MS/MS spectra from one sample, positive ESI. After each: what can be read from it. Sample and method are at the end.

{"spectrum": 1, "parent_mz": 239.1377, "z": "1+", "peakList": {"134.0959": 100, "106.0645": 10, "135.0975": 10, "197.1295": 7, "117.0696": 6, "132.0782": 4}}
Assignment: Likely formula C12H18N2O3 ([M+H]+, ion C12H19N2O3+). Likely class: Carboxylic acids and derivatives. Confidence 0.94. tR 251 s. CE 15.
Ranked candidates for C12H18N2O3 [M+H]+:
  CC(=O)NC(CCCCn1cccc1)C(=O)O (in silico) (0.21)
  other (0.79)
Peak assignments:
  106.0645 = C7H8N+
  117.0696 = C9H9+
  134.0959 = C9H12N+
  197.1295 = C10H17N2O2+ loss of C2H2O

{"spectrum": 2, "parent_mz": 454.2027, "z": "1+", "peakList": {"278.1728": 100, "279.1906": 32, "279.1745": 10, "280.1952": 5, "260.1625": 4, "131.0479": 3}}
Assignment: Composition C22H32NO9+; not identified further. Likely class: Organooxygen compounds. Confidence 0.97. tR 362 s. CE 15.

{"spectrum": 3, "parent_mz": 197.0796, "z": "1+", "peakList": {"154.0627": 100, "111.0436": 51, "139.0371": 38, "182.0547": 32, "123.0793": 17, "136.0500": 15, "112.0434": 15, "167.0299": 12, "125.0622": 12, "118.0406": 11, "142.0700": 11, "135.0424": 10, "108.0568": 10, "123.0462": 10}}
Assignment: Composition C10H13O4+; not identified further. Confidence 0.93. tR 250 s. CE 15.
Ranked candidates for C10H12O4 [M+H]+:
  p-Benzoquinone, 2,5-dimethoxy-3,6-dimethyl-, COC1=C(C)C(=O)C(OC)=C(C)C1=O (0.10)
  2,4,5-Trimethoxybenzaldehyde, COc1cc(OC)c(OC)cc1C=O (0.05)
  4,5-dimethoxy-3,6-dimethylcyclohexa-3,5-diene-1,2-dione, COC1=C(C)C(=O)C(=O)C(C)=C1OC (0.05)
  Aurantiogliocladin, COC1=C(OC)C(=O)C(C)=C(C)C1=O (0.04)
  other (0.76)
Peak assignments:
  111.0436 = C6H7O2+ loss of C4H6O2
  123.0793 = C8H11O+ loss of C2H2O3

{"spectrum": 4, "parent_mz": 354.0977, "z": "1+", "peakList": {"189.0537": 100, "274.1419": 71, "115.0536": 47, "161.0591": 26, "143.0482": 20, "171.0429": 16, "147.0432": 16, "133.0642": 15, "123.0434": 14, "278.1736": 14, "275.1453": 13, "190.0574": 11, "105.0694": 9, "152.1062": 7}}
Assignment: Likely formula C16H19NO6S ([M+H]+, ion C16H20NO6S+). Confidence 0.97. tR 376 s. CE 15.
Ranked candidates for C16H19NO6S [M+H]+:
  O=C(C=CC=Cc1ccc(O)c(OS(=O)(=O)O)c1)N1CCCCC1 (in silico) (0.08)
  O=C(C=CC=Cc1ccc(OS(=O)(=O)O)c(O)c1)N1CCCCC1 (in silico) (0.07)
  other (0.85)
Peak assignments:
  105.0694 = C8H9+
  115.0536 = C9H7+
  123.0434 = C7H7O2+
  133.0642 = C9H9O+
  143.0482 = C10H7O+
  147.0432 = C9H7O2+
  152.1062 = C9H14NO+
  161.0591 = C10H9O2+
  171.0429 = C11H7O2+
  189.0537 = C11H9O3+
  274.1419 = C16H20NO3+ loss of SO3

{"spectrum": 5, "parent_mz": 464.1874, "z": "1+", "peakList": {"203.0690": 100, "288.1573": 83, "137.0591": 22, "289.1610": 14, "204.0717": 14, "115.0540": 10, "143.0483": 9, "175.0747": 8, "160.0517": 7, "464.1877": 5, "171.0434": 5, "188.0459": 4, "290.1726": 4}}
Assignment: Composition C23H30NO9+; not identified further. Likely class: Organooxygen compounds. Confidence 1.00. tR 370 s. CE 15.
Peak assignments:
  115.0540 = C9H7+
  137.0591 = C8H9O2+
  143.0483 = C10H7O+
  171.0434 = C11H7O2+
  175.0747 = C11H11O2+
  203.0690 = C12H11O3+
  464.1877 = precursor

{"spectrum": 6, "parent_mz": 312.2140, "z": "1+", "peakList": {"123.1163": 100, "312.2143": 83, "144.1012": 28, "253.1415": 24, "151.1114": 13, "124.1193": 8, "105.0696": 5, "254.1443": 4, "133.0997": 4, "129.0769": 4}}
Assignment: Composition C17H30NO4+; not identified further. Confidence 0.93. tR 364 s. CE 15.
Ranked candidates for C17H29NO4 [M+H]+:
  CC(C)=CCCC(C)=CC(=O)OC(CC(=O)[O-])C[N+](C)(C)C (0.23)
  other (0.77)
Peak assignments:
  105.0696 = C8H9+
  123.1163 = C9H15+
  144.1012 = C7H14NO2+
  151.1114 = C10H15O+
  253.1415 = C14H21O4+ loss of C3H9N
  312.2143 = precursor

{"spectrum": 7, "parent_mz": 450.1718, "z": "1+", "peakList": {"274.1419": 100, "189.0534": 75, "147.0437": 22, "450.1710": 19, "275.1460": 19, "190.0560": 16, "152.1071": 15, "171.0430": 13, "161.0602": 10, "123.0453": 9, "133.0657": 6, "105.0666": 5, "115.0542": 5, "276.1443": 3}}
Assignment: Likely formula C22H27NO9 ([M+H]+, ion C22H28NO9+). Likely class: Organooxygen compounds. Confidence 0.98. tR 306 s. CE 15.
Ranked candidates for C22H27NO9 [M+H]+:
  O=C(O)C1OC(Oc2cc(C=CC=CC(=O)N3CCCCC3)ccc2O)C(O)C(O)C1O (0.17)
  O=C(O)C1OC(Oc2ccc(C=CC=CC(=O)N3CCCCC3)cc2O)C(O)C(O)C1O (in silico) (0.06)
  other (0.77)
Peak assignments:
  115.0542 = C9H7+
  123.0453 = C7H7O2+
  133.0657 = C9H9O+
  147.0437 = C9H7O2+
  152.1071 = C9H14NO+
  161.0602 = C10H9O2+
  171.0430 = C11H7O2+
  189.0534 = C11H9O3+
  450.1710 = precursor

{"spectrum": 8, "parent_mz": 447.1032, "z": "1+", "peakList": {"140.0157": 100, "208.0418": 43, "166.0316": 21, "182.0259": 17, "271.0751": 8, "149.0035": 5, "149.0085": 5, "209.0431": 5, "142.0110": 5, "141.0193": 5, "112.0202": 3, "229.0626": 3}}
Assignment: Likely formula C17H22N2O10S ([M+H]+, ion C17H23N2O10S+). Likely class: Carboxylic acids and derivatives. Confidence 0.93. tR 83 s. CE 15.
Ranked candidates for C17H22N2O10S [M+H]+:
  CC(=O)Nc1ccc(OC2OC(C(=O)O)C(O)C(O)C2O)c(SCC(N)C(=O)O)c1 (in silico) (0.09)
  CC(=O)Nc1ccc(O)c(SCC(N)C(=O)OC2OC(C(=O)O)C(O)C(O)C2O)c1 (in silico) (0.03)
  other (0.88)
Peak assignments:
  140.0157 = C6H6NOS+
  149.0085 = C4H5O6+
  166.0316 = C8H8NOS+
  182.0259 = C8H8NO2S+
  208.0418 = C10H10NO2S+
  271.0751 = C11H15N2O4S+

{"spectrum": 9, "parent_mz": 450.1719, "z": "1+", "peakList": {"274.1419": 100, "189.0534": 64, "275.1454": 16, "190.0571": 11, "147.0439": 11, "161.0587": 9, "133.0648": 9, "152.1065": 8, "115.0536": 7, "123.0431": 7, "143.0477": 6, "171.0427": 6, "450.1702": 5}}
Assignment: Composition C22H28NO9+; not identified further. Likely class: Organooxygen compounds. Confidence 0.99. tR 356 s. CE 15.
Peak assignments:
  115.0536 = C9H7+
  123.0431 = C7H7O2+
  133.0648 = C9H9O+
  147.0439 = C9H7O2+
  152.1065 = C9H14NO+
  161.0587 = C10H9O2+
  189.0534 = C11H9O3+

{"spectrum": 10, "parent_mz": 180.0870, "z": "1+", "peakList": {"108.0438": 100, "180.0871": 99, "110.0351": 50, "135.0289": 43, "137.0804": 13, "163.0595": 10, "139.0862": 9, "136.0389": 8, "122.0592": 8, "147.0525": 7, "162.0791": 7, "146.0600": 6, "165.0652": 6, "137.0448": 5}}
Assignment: Likely formula C7H9N5O ([M+H]+, ion C7H10N5O+). Confidence 0.90. tR 103 s. CE 15.
Ranked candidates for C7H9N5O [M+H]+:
  CN(C)c1nc2nc[nH]c2c(=O)[nH]1 (0.25)
  8-(dimethylamino)-3,7-dihydropurin-2-one, CN(C)c1nc2[nH]c(=O)ncc2[nH]1 (0.03)
  other (0.72)
Peak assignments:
  110.0351 = C4H4N3O+ loss of C3H6N2
  135.0289 = C5H3N4O+ loss of C2H7N
  137.0448 = C5H5N4O+ loss of C2H5N
  180.0871 = precursor

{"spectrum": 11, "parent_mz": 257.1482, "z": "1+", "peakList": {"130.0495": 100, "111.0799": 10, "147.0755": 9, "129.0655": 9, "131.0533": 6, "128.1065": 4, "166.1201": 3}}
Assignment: Likely formula C12H20N2O4 ([M+H]+, ion C12H21N2O4+). Likely class: Carboxylic acids and derivatives. Confidence 0.94. tR 177 s. CE 15.
Ranked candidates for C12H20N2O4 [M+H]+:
  C=CCCCCC(=O)NC(CCC(N)=O)C(=O)O (in silico) (0.08)
  N(2)-[(2E)-3-methylhex-2-enoyl]-glutamine, CCCC(C)=CC(=O)NC(CCC(N)=O)C(=O)O (0.03)
  other (0.89)
Peak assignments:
  111.0799 = C7H11O+
  129.0655 = C5H9N2O2+
  130.0495 = C5H8NO3+
  147.0755 = C5H11N2O3+

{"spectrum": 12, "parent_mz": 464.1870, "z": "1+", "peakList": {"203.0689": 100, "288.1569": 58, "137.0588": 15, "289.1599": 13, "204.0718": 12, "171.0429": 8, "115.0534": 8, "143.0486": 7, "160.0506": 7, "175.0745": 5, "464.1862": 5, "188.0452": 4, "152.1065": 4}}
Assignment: Composition C23H30NO9+; not identified further. Likely class: Organooxygen compounds. Confidence 1.00. tR 353 s. CE 15.
Peak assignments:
  115.0534 = C9H7+
  137.0588 = C8H9O2+
  143.0486 = C10H7O+
  171.0429 = C11H7O2+
  175.0745 = C11H11O2+
  203.0689 = C12H11O3+

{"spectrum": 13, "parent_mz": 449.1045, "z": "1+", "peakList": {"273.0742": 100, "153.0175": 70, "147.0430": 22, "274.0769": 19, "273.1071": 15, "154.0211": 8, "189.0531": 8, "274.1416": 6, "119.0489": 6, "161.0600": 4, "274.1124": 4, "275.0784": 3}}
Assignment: Composition C21H21O11+; not identified further. Likely class: Flavonoids. Confidence 0.98. tR 230 s. CE 15.
Peak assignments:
  119.0489 = C8H7O+
  147.0430 = C9H7O2+
  153.0175 = C7H5O4+
  273.0742 = C15H13O5+

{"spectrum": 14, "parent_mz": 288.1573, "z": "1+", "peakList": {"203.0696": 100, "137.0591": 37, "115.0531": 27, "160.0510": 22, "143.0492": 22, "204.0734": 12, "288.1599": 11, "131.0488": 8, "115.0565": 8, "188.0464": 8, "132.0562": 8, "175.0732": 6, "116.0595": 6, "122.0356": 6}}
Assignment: Composition C17H22NO3+; not identified further. Likely class: Phenols. Confidence 1.00. tR 372 s. CE 15.
Peak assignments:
  115.0531 = C9H7+
  131.0488 = C9H7O+
  137.0591 = C8H9O2+
  143.0492 = C10H7O+
  203.0696 = C12H11O3+ loss of C5H11N
  288.1599 = precursor

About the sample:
Mass spectrometer: Waters SYNAPT G2-S
